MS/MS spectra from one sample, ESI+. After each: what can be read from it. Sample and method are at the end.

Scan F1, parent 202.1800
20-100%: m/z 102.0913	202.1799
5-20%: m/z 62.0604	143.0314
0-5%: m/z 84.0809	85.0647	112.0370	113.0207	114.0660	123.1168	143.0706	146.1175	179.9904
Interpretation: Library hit: 4-Hydroxy-1-(2-hydroxyethyl)-2,2,6,6-tetramethylpiperidine; C11H23NO2; [M+H]+; CC1(C)CC(O)CC(C)(C)N1CCO. Regioisomers cannot be ruled out by MS2. Elutes at 17 s.
Peak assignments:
202.1799 = precursor
146.1175 = C7H16NO2+ (C4H8 lost)
123.1168 = C9H15+ (C2H9NO2 lost)
102.0913 = C5H12NO+
85.0647 = C5H9O+
84.0809 = C5H10N+ tetrahydropyridinium (piperidine type)
62.0604 = C2H8NO+

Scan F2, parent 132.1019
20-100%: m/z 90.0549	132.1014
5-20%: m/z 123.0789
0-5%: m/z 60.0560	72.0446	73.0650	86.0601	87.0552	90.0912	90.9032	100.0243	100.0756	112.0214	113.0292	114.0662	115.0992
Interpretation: Ion formula C6H14NO2+; adduct and structure open. Elutes at 17 s.
Peak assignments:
132.1014 = precursor
100.0756 = C5H10NO+ (CH4O lost)
90.0549 = C3H8NO2+ (C3H6 lost)
86.0601 = C4H8NO+ (C2H6O lost)

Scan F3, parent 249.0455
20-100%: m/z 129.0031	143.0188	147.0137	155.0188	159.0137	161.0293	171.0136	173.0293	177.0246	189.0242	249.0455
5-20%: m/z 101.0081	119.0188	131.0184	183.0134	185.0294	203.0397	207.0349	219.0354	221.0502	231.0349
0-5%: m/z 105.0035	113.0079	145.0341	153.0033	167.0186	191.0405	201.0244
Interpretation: Unassigned. Elutes at 19 s.

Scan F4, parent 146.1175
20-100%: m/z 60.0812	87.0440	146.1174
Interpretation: Ion formula C7H16NO2+; adduct and structure open. Elutes at 20 s.
Candidates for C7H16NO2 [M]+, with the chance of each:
0.41 Deoxycarnitine, C[N+](C)(C)CCCC(=O)O
0.32 Acetylcholine, CC(=O)OCC[N+](C)(C)C
0.27 something else
Peak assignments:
146.1174 = precursor
87.0440 = C4H7O2+ (C3H9N lost)
60.0812 = C3H10N+ (C4H6O2 lost)

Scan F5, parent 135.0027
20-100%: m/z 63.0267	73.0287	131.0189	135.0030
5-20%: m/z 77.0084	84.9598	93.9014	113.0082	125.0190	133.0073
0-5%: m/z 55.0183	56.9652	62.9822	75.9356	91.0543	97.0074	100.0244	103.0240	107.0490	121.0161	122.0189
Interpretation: No annotation. Elutes at 20 s.

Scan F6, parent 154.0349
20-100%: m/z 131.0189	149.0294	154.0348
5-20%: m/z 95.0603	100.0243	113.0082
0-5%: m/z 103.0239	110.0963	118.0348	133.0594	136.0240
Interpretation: Unassigned. Elutes at 20 s.

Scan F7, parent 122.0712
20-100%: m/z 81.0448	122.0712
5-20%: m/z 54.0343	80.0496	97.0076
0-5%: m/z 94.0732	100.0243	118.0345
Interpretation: Ion formula C6H8N3+; adduct and structure open. Elutes at 21 s.
Peak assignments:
122.0712 = precursor
81.0448 = C4H5N2+ (C2H3N lost)
80.0496 = C5H6N+ (CH2N2 lost)
54.0343 = C3H4N+ (C3H4N2 lost)

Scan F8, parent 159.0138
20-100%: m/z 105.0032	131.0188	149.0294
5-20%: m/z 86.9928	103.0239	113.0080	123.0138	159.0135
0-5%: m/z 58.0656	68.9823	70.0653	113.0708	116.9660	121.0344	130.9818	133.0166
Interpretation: No annotation. Elutes at 21 s.

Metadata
Source given for the study: environmental samples
Acquired on: Q Exactive
Study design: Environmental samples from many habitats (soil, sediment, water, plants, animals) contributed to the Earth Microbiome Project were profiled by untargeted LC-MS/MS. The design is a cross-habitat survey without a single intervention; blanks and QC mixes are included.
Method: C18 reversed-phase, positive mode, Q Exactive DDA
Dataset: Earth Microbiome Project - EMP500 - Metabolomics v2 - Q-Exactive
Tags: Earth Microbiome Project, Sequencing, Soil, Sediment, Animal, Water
